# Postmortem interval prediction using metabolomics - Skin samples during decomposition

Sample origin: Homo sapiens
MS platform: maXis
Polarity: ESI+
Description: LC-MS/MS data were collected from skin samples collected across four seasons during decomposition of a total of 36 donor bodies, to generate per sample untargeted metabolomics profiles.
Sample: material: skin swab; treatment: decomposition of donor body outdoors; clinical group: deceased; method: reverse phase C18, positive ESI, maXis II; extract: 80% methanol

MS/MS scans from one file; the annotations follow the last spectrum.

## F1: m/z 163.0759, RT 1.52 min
105.033=30.22 (C7H5O+ (loss of C3H6O)) | 107.069=9.53 | 163.074=100.00 (precursor)
## F2: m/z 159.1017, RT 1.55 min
97.064=11.60 (C6H9O+ (loss of C2H6O2)) | 123.089=12.48 | 141.091=100.00 (C8H13O2+ (loss of H2O)) | 141.960=6.35 | 142.087=5.25
## F3: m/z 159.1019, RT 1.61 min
95.083=5.24 | 97.064=23.33 (C6H9O+ (loss of C2H6O2)) | 99.082=3.50 | 100.086=2.47 | 113.095=14.77 (C7H13O+ (loss of CH2O2)) | 123.077=3.20
141.092=100.00 (C8H13O2+ (loss of H2O)) | 142.094=9.28 | 159.100=26.17 (precursor)
## F4: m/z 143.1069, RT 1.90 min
82.072=7.71 | 97.099=10.86 (C7H13+ (loss of CH2O2)) | 125.063=8.58 | 125.097=68.65 (C8H13O+ (loss of H2O)) | 143.106=100.00 (precursor)
## F5: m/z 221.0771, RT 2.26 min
102.092=3.00 | 129.090=10.79 (C7H13O2+ (loss of C3HNaO2)) | 139.037=5.00 | 161.126=5.45 | 181.082=6.79 | 203.073=1.78
203.129=4.12 | 204.074=5.67 | 204.115=6.79 | 221.081=100.00 (precursor)
## F6: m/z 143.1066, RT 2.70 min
81.078=2.84 | 83.083=8.53 | 87.042=2.62 | 97.026=2.67 | 97.103=41.87 (C7H13+ (loss of CH2O2)) | 101.065=3.45
102.102=3.74 | 107.084=8.36 | 108.095=3.29 | 115.077=2.84 | 125.039=3.62 | 125.094=100.00 (C8H13O+ (loss of H2O))
126.102=11.54 | 143.106=71.24 (precursor)
## F7: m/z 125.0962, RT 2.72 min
84.960=5.32 | 97.101=19.68 (C7H13+ (loss of CO)) | 107.085=31.67 (C8H11+ (loss of H2O)) | 125.095=100.00 (precursor)
## F8: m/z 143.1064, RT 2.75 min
85.038=10.15 | 96.094=16.09 | 97.101=18.32 (C7H13+ (loss of CH2O2)) | 97.972=12.13 | 98.070=16.33 | 108.956=8.17
125.027=10.64 | 125.070=9.90 | 125.097=66.60 (C8H13O+ (loss of H2O)) | 143.107=100.00 (precursor)

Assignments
F1 (163.0759): The ion is C10H11O2+. Possibly formed in the source. (p = 0.99)
F2 (159.1017): The ion is C8H15O3+.
F3 (159.1019): Likely formula C8H14O3 ([M+H]+, ion C8H15O3+). (p = 0.99).
Ranked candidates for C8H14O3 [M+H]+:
  7-keto-n-caprylic acid, CC(=O)CCCCCC(=O)O (10%)
  something else (90%)
F4 (143.1069): Likely formula C8H14O2 ([M+H]+, ion C8H15O2+).
Ranked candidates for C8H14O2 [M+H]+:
  gamma-Octanolactone, CCCCC1CCC(=O)O1 (21%)
  CCCC1CCCC(=O)O1 (14%)
  something else (65%)
F5 (221.0771): Likely formula C10H14O4 ([M+Na]+, ion C10H14NaO4+). Another ion of the same compound would help confirm this.
F6 (143.1066): Likely formula C8H14O2 ([M+H]+, ion C8H15O2+). Likely class: Lactones.
Ranked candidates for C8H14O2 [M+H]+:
  CCCC1CCCC(=O)O1 (29%)
  gamma-Octanolactone, CCCCC1CCC(=O)O1 (12%)
  something else (59%)
F7 (125.0962): The ion is C8H13O+. (p = 1.00)
F8 (143.1064): Likely formula C8H14O2 ([M+H]+, ion C8H15O2+). (p = 0.97).
Ranked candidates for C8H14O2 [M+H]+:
  CCCC1CCCC(=O)O1 (27%)
  2,2,4,5-tetramethyloxolan-3-one, CC1OC(C)(C)C(=O)C1C (10%)
  2,4-dimethyl-5-oxohexanal, CC(=O)C(C)CC(C)C=O (10%)
  gamma-Octanolactone, CCCCC1CCC(=O)O1 (3%)
  something else (50%)
